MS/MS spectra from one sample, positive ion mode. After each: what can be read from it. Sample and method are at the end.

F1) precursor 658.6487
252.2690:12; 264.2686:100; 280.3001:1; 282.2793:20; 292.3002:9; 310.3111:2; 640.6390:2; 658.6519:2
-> Fragments are those of a ceramide. Mass fits Cer 18:1;O2/26:1, C44H85NO3, as [M+H-H2O]+. Retention time: 25.1 min.
Assigned peaks: 252.2690 C17H34N+; 264.2686 C18H34N+; 282.2793 C18H36NO+; 292.3002 C20H38N+; 658.6519 C44H84NO2+ (precursor)

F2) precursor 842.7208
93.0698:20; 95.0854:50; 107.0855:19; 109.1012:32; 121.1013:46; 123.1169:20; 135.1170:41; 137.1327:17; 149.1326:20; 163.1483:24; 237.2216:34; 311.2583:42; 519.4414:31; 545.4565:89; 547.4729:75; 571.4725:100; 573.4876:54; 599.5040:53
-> triacylglycerol; TG 50:5; C53H92O6; [M+NH4]+. Retention time: 26.2 min.
Assigned peaks: 93.0698 C7H9+; 95.0854 C7H11+; 107.0855 C8H11+; 109.1012 C8H13+; 121.1013 C9H13+; 123.1169 C9H15+; 135.1170 C10H15+; 137.1327 C10H17+; 149.1326 C11H17+; 163.1483 C12H19+; 237.2216 C16H29O+; 311.2583 C19H35O3+; 519.4414 C33H59O4+; 545.4565 C35H61O4+; 547.4729 C35H63O4+; 571.4725 C37H63O4+; 573.4876 C37H65O4+; 599.5040 C39H67O4+

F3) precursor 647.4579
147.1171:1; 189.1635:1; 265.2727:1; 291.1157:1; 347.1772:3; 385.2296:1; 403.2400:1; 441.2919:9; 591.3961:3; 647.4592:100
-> Likely formula C42H63O3P ([M+H]+, ion C42H64O3P+). Estimated probability 0.96. Retention time: 24.7 min.
Chance of each structure for C42H63O3P [M+H]+: Irgafos 168, CC(C)(C)c1ccc(OP(Oc2ccc(C(C)(C)C)cc2C(C)(C)C)Oc2ccc(C(C)(C)C)cc2C(C)(C)C)c(C(C)(C)C)c1, p=0.42; tris(3,5-ditert-butylphenyl) phosphite, CC(C)(C)c1cc(OP(Oc2cc(C(C)(C)C)cc(C(C)(C)C)c2)Oc2cc(C(C)(C)C)cc(C(C)(C)C)c2)cc(C(C)(C)C)c1, p=0.03; other, p=0.55
Assigned peaks: 147.1171 C11H15+; 189.1635 C14H21+; 347.1772 C20H28O3P+; 403.2400 C24H36O3P+; 591.3961 C38H56O3P+ (loss of C4H8); 647.4592 C42H64O3P+ (precursor)

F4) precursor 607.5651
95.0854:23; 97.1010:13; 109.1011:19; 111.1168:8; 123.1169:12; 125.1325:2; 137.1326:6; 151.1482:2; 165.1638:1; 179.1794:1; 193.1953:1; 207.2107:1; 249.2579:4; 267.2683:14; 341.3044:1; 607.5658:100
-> Composition C39H75O4+; not identified further. Likely class: Glycerolipids. Estimated probability 1.00. Retention time: 24.9 min.
Assigned peaks: 95.0854 C7H11+; 97.1010 C7H13+; 109.1011 C8H13+; 111.1168 C8H15+; 123.1169 C9H15+; 125.1325 C9H17+; 137.1326 C10H17+; 151.1482 C11H19+; 165.1638 C12H21+; 249.2579 C18H33+; 267.2683 C18H35O+; 607.5658 C39H75O4+ (precursor)

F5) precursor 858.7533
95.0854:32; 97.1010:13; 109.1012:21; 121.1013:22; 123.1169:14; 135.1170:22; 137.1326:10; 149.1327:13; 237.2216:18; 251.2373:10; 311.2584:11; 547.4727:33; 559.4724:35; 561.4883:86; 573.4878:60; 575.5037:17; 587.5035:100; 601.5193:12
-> [M+NH4]+ of TG 51:4, C54H96O6 (rule-based lipid annotation). Retention time: 26.9 min.
Assigned peaks: 95.0854 C7H11+; 97.1010 C7H13+; 109.1012 C8H13+; 121.1013 C9H13+; 123.1169 C9H15+; 135.1170 C10H15+; 137.1326 C10H17+; 149.1327 C11H17+; 237.2216 C16H29O+; 251.2373 C17H31O+; 311.2584 C19H35O3+; 547.4727 C35H63O4+; 559.4724 C36H63O4+; 561.4883 C36H65O4+; 573.4878 C37H65O4+; 575.5037 C37H67O4+; 587.5035 C38H67O4+; 601.5193 C39H69O4+

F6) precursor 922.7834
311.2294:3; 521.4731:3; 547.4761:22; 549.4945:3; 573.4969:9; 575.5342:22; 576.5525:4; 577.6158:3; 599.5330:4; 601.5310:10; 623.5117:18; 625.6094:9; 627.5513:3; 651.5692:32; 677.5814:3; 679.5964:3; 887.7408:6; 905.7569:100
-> Composition C59H104NO6+; not identified further. Estimated probability 0.90. Retention time: 26.9 min.
Assigned peaks: 547.4761 C38H61NO+•; 576.5525 C41H70N+; 623.5117 C37H69NO6+•; 651.5692 C44H75O3+; 905.7569 C59H101O6+ (loss of NH3)

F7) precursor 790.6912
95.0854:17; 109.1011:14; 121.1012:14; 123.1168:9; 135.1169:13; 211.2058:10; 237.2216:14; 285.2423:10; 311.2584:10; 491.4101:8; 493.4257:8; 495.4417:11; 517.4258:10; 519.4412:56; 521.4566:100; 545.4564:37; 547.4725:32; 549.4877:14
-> triacylglycerol; TG 46:3; C49H88O6; [M+NH4]+. Retention time: 26.2 min.
Assigned peaks: 95.0854 C7H11+; 109.1011 C8H13+; 121.1012 C9H13+; 123.1168 C9H15+; 135.1169 C10H15+; 211.2058 C14H27O+; 237.2216 C16H29O+; 285.2423 C17H33O3+; 311.2584 C19H35O3+; 491.4101 C31H55O4+; 493.4257 C31H57O4+; 495.4417 C31H59O4+; 517.4258 C33H57O4+; 519.4412 C33H59O4+; 521.4566 C33H61O4+; 545.4564 C35H61O4+; 547.4725 C35H63O4+; 549.4877 C35H65O4+

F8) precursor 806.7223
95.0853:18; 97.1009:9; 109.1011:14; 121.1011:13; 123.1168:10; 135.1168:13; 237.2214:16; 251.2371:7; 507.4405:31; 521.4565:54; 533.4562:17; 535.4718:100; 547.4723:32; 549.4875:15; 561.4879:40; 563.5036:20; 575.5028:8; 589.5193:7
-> [M+NH4]+ of TG 47:2, C50H92O6 (rule-based lipid annotation). Retention time: 26.8 min.
Assigned peaks: 95.0853 C7H11+; 97.1009 C7H13+; 109.1011 C8H13+; 121.1011 C9H13+; 123.1168 C9H15+; 135.1168 C10H15+; 237.2214 C16H29O+; 251.2371 C17H31O+; 507.4405 C32H59O4+; 521.4565 C33H61O4+; 533.4562 C34H61O4+; 535.4718 C34H63O4+; 547.4723 C35H63O4+; 549.4875 C35H65O4+; 561.4879 C36H65O4+; 563.5036 C36H67O4+; 575.5028 C37H67O4+; 589.5193 C38H69O4+

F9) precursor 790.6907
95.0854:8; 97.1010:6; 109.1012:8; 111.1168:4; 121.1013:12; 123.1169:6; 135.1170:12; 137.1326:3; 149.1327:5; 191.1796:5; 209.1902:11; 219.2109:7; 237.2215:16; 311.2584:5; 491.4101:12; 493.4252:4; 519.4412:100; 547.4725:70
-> Level 3: TG 46:3 | C49H88O6 | [M+NH4]+. Retention time: 25.9 min.
Assigned peaks: 95.0854 C7H11+; 97.1010 C7H13+; 109.1012 C8H13+; 121.1013 C9H13+; 123.1169 C9H15+; 135.1170 C10H15+; 149.1327 C11H17+; 191.1796 C14H23+; 209.1902 C14H25O+; 219.2109 C16H27+; 237.2215 C16H29O+; 311.2584 C19H35O3+; 491.4101 C31H55O4+; 493.4252 C31H57O4+; 519.4412 C33H59O4+; 547.4725 C35H63O4+

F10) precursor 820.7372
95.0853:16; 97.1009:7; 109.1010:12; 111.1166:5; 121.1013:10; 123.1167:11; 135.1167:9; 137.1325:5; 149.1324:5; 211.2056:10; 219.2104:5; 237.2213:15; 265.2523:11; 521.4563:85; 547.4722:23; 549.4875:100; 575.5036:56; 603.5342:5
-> Level 3: TG 48:2 | C51H94O6 | [M+NH4]+. Only the total of carbons and double bonds is known. Retention time: 26.9 min.
Assigned peaks: 95.0853 C7H11+; 97.1009 C7H13+; 109.1010 C8H13+; 111.1166 C8H15+; 121.1013 C9H13+; 123.1167 C9H15+; 135.1167 C10H15+; 137.1325 C10H17+; 149.1324 C11H17+; 211.2056 C14H27O+; 219.2104 C16H27+; 237.2213 C16H29O+; 265.2523 C18H33O+; 521.4563 C33H61O4+; 547.4722 C35H63O4+; 549.4875 C35H65O4+; 575.5036 C37H67O4+; 603.5342 C39H71O4+

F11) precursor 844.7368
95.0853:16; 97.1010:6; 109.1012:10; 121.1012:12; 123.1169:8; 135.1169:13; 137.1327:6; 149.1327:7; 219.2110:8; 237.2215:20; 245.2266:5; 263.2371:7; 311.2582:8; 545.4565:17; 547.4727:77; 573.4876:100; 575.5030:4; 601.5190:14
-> Level 3: TG 50:4 | C53H94O6 | [M+NH4]+. Retention time: 26.5 min.
Assigned peaks: 95.0853 C7H11+; 97.1010 C7H13+; 109.1012 C8H13+; 121.1012 C9H13+; 123.1169 C9H15+; 135.1169 C10H15+; 137.1327 C10H17+; 149.1327 C11H17+; 219.2110 C16H27+; 237.2215 C16H29O+; 245.2266 C18H29+; 263.2371 C18H31O+; 311.2582 C19H35O3+; 545.4565 C35H61O4+; 547.4727 C35H63O4+; 573.4876 C37H65O4+; 575.5030 C37H67O4+; 601.5190 C39H69O4+

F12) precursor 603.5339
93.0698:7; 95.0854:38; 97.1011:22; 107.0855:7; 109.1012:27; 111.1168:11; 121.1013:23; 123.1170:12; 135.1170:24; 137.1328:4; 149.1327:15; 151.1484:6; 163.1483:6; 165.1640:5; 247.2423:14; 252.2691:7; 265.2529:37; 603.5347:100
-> Composition C39H71O4+; not identified further. Likely class: Glycerolipids. Estimated probability 1.00. Retention time: 25.3 min.
Assigned peaks: 93.0698 C7H9+; 95.0854 C7H11+; 97.1011 C7H13+; 107.0855 C8H11+; 109.1012 C8H13+; 111.1168 C8H15+; 121.1013 C9H13+; 123.1170 C9H15+; 135.1170 C10H15+; 137.1328 C10H17+; 149.1327 C11H17+; 151.1484 C11H19+; 163.1483 C12H19+; 165.1640 C12H21+; 247.2423 C18H31+; 265.2529 C18H33O+; 603.5347 C39H71O4+ (precursor)

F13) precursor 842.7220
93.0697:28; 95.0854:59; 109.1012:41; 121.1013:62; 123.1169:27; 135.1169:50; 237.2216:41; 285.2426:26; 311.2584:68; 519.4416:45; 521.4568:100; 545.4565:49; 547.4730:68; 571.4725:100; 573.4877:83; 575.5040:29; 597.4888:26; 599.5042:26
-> [M+NH4]+ of TG 50:5, C53H92O6 (rule-based lipid annotation). Retention time: 26.3 min.
Assigned peaks: 93.0697 C7H9+; 95.0854 C7H11+; 109.1012 C8H13+; 121.1013 C9H13+; 123.1169 C9H15+; 135.1169 C10H15+; 237.2216 C16H29O+; 285.2426 C17H33O3+; 311.2584 C19H35O3+; 519.4416 C33H59O4+; 521.4568 C33H61O4+; 545.4565 C35H61O4+; 547.4730 C35H63O4+; 571.4725 C37H63O4+; 573.4877 C37H65O4+; 575.5040 C37H67O4+; 597.4888 C39H65O4+; 599.5042 C39H67O4+

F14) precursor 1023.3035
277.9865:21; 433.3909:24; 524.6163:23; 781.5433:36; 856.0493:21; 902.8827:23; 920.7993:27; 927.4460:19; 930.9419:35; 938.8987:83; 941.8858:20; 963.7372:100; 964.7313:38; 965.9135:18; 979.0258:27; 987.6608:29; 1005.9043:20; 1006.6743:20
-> Unassigned. Retention time: 24.7 min.

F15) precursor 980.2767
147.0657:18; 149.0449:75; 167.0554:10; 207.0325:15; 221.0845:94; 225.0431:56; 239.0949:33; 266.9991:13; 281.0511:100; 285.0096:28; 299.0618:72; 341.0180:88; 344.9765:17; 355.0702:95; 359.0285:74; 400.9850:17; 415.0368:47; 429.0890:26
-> Unknown. Retention time: 24.5 min.

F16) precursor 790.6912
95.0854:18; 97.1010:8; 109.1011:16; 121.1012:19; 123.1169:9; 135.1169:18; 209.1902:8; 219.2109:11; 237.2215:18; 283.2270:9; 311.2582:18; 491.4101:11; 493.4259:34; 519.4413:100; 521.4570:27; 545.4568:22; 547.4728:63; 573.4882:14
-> Lipid: TG 46:3 (C49H88O6, [M+NH4]+). Retention time: 26.1 min.
Assigned peaks: 95.0854 C7H11+; 97.1010 C7H13+; 109.1011 C8H13+; 121.1012 C9H13+; 123.1169 C9H15+; 135.1169 C10H15+; 209.1902 C14H25O+; 219.2109 C16H27+; 237.2215 C16H29O+; 283.2270 C17H31O3+; 311.2582 C19H35O3+; 491.4101 C31H55O4+; 493.4259 C31H57O4+; 519.4413 C33H59O4+; 521.4570 C33H61O4+; 545.4568 C35H61O4+; 547.4728 C35H63O4+; 573.4882 C37H65O4+

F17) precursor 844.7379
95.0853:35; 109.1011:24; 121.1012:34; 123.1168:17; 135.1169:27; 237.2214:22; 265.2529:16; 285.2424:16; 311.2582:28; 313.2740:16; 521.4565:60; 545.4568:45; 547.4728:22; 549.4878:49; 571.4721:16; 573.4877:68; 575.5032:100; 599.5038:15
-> Lipid: TG 50:4 (C53H94O6, [M+NH4]+). Retention time: 26.9 min.
Assigned peaks: 95.0853 C7H11+; 109.1011 C8H13+; 121.1012 C9H13+; 123.1168 C9H15+; 135.1169 C10H15+; 237.2214 C16H29O+; 265.2529 C18H33O+; 285.2424 C17H33O3+; 311.2582 C19H35O3+; 313.2740 C19H37O3+; 521.4565 C33H61O4+; 545.4568 C35H61O4+; 547.4728 C35H63O4+; 549.4878 C35H65O4+; 571.4721 C37H63O4+; 573.4877 C37H65O4+; 575.5032 C37H67O4+; 599.5038 C39H67O4+

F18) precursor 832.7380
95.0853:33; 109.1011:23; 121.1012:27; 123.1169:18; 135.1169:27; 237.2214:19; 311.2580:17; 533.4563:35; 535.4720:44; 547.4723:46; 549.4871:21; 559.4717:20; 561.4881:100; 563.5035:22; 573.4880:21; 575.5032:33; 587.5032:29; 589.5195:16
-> Lipid: TG 49:3 (C52H94O6, [M+NH4]+). Retention time: 26.9 min.
Assigned peaks: 95.0853 C7H11+; 109.1011 C8H13+; 121.1012 C9H13+; 123.1169 C9H15+; 135.1169 C10H15+; 237.2214 C16H29O+; 311.2580 C19H35O3+; 533.4563 C34H61O4+; 535.4720 C34H63O4+; 547.4723 C35H63O4+; 549.4871 C35H65O4+; 559.4717 C36H63O4+; 561.4881 C36H65O4+; 563.5035 C36H67O4+; 573.4880 C37H65O4+; 575.5032 C37H67O4+; 587.5032 C38H67O4+; 589.5195 C38H69O4+

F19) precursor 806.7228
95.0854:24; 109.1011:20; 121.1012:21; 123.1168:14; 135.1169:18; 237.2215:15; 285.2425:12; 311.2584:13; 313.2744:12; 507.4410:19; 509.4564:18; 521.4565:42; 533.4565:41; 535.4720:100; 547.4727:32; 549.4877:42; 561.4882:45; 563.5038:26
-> Lipid: TG 47:2 (C50H92O6, [M+NH4]+). Retention time: 26.9 min.
Assigned peaks: 95.0854 C7H11+; 109.1011 C8H13+; 121.1012 C9H13+; 123.1168 C9H15+; 135.1169 C10H15+; 237.2215 C16H29O+; 285.2425 C17H33O3+; 311.2584 C19H35O3+; 313.2744 C19H37O3+; 507.4410 C32H59O4+; 509.4564 C32H61O4+; 521.4565 C33H61O4+; 533.4565 C34H61O4+; 535.4720 C34H63O4+; 547.4727 C35H63O4+; 549.4877 C35H65O4+; 561.4882 C36H65O4+; 563.5038 C36H67O4+

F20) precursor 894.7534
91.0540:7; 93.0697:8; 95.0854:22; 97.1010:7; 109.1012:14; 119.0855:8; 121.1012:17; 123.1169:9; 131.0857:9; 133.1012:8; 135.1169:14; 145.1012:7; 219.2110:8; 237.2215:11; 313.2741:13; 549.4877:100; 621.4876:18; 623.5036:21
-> triacylglycerol; TG 54:7; C57H96O6; [M+NH4]+. Retention time: 26.8 min.
Assigned peaks: 91.0540 C7H7+; 93.0697 C7H9+; 95.0854 C7H11+; 97.1010 C7H13+; 109.1012 C8H13+; 119.0855 C9H11+; 121.1012 C9H13+; 123.1169 C9H15+; 131.0857 C10H11+; 133.1012 C10H13+; 135.1169 C10H15+; 145.1012 C11H13+; 219.2110 C16H27+; 237.2215 C16H29O+; 313.2741 C19H37O3+; 549.4877 C35H65O4+; 621.4876 C41H65O4+; 623.5036 C41H67O4+

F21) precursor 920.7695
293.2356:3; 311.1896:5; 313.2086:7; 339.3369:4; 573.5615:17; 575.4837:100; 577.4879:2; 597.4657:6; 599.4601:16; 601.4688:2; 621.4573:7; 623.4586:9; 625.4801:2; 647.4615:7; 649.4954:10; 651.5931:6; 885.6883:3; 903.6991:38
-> Best ion formula, uncertain: C59H102NO6+. Retention time: 26.9 min.
Assigned peaks: 573.5615 C39H73O2+; 575.4837 C40H63O2+; 651.5931 C41H79O5+

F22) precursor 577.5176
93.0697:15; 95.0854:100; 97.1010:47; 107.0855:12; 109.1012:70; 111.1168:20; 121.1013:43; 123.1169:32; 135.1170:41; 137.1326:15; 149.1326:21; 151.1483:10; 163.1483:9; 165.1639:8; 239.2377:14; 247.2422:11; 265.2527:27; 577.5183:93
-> Composition C37H69O4+; not identified further. Estimated probability 1.00. Retention time: 25.3 min.
Assigned peaks: 93.0697 C7H9+; 95.0854 C7H11+; 97.1010 C7H13+; 107.0855 C8H11+; 109.1012 C8H13+; 111.1168 C8H15+; 121.1013 C9H13+; 123.1169 C9H15+; 135.1170 C10H15+; 137.1326 C10H17+; 149.1326 C11H17+; 151.1483 C11H19+; 163.1483 C12H19+; 165.1639 C12H21+; 239.2377 C16H31O+; 247.2422 C18H31+; 265.2527 C18H33O+; 577.5183 C37H69O4+ (precursor)

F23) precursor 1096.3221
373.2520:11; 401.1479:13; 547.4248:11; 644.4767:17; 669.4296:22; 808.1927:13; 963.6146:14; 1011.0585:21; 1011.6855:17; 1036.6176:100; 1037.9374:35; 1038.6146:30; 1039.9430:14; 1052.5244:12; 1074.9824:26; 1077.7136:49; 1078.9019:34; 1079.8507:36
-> No annotation. Retention time: 25.2 min.

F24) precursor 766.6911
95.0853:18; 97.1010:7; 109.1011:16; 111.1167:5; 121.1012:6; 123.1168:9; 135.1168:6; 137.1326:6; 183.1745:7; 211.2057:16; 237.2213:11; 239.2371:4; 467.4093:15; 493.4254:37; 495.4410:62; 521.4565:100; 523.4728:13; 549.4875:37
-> Level 3: TG 44:1 | C47H88O6 | [M+NH4]+. Retention time: 26.4 min.
Assigned peaks: 95.0853 C7H11+; 97.1010 C7H13+; 109.1011 C8H13+; 111.1167 C8H15+; 121.1012 C9H13+; 123.1168 C9H15+; 135.1168 C10H15+; 137.1326 C10H17+; 183.1745 C12H23O+; 211.2057 C14H27O+; 237.2213 C16H29O+; 239.2371 C16H31O+; 467.4093 C29H55O4+; 493.4254 C31H57O4+; 495.4410 C31H59O4+; 521.4565 C33H61O4+; 523.4728 C33H63O4+; 549.4875 C35H65O4+

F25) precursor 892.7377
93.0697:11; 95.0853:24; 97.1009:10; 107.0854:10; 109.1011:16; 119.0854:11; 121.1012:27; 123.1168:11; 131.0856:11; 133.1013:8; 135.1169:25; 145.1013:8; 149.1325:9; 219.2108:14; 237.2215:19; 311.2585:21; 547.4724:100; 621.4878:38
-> [M+NH4]+ of TG 54:8, C57H94O6 (rule-based lipid annotation). Sum composition; the individual chains are not resolved. Retention time: 26.3 min.
Assigned peaks: 93.0697 C7H9+; 95.0853 C7H11+; 97.1009 C7H13+; 107.0854 C8H11+; 109.1011 C8H13+; 119.0854 C9H11+; 121.1012 C9H13+; 123.1168 C9H15+; 131.0856 C10H11+; 133.1013 C10H13+; 135.1169 C10H15+; 145.1013 C11H13+; 149.1325 C11H17+; 219.2108 C16H27+; 237.2215 C16H29O+; 311.2585 C19H35O3+; 547.4724 C35H63O4+; 621.4878 C41H65O4+

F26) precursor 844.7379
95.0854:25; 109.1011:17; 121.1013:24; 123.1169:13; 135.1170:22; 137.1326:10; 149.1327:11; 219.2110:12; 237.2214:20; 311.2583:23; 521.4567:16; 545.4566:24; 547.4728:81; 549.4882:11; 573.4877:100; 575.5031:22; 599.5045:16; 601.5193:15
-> [M+NH4]+ of TG 50:4, C53H94O6 (rule-based lipid annotation). Retention time: 26.7 min.
Assigned peaks: 95.0854 C7H11+; 109.1011 C8H13+; 121.1013 C9H13+; 123.1169 C9H15+; 135.1170 C10H15+; 137.1326 C10H17+; 149.1327 C11H17+; 219.2110 C16H27+; 237.2214 C16H29O+; 311.2583 C19H35O3+; 521.4567 C33H61O4+; 545.4566 C35H61O4+; 547.4728 C35H63O4+; 549.4882 C35H65O4+; 573.4877 C37H65O4+; 575.5031 C37H67O4+; 599.5045 C39H67O4+; 601.5193 C39H69O4+

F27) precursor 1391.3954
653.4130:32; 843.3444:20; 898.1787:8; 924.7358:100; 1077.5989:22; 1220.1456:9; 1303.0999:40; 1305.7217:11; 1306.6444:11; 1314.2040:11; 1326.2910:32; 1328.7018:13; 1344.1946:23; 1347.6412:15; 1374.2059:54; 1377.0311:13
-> Not annotated. Retention time: 26.3 min.

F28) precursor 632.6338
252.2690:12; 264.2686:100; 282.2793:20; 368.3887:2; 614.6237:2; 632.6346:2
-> Fragments are those of a ceramide. Mass fits Cer 18:1;O2/24:0, C42H83NO3, as [M+H-H2O]+. Retention time: 25.3 min.
Assigned peaks: 252.2690 C17H34N+; 264.2686 C18H34N+; 282.2793 C18H36NO+; 632.6346 C42H82NO2+ (precursor)

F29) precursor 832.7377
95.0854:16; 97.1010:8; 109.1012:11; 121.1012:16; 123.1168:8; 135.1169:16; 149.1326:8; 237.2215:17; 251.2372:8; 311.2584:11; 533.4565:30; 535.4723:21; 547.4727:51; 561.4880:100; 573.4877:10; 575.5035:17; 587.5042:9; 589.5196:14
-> [M+NH4]+ of TG 49:3, C52H94O6 (rule-based lipid annotation). Retention time: 26.8 min.
Assigned peaks: 95.0854 C7H11+; 97.1010 C7H13+; 109.1012 C8H13+; 121.1012 C9H13+; 123.1168 C9H15+; 135.1169 C10H15+; 149.1326 C11H17+; 237.2215 C16H29O+; 251.2372 C17H31O+; 311.2584 C19H35O3+; 533.4565 C34H61O4+; 535.4723 C34H63O4+; 547.4727 C35H63O4+; 561.4880 C36H65O4+; 573.4877 C37H65O4+; 575.5035 C37H67O4+; 587.5042 C38H67O4+; 589.5196 C38H69O4+

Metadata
Species: Homo sapiens
Mass spectrometer: LTQ Orbitrap Velos
This injection: treatment: mock infection; method: positive ion mode lipidomics, LC-MS/MS; material: cultured cells (lipid extract); time: 24 h post infection; strain: Huh7 cell line
Title: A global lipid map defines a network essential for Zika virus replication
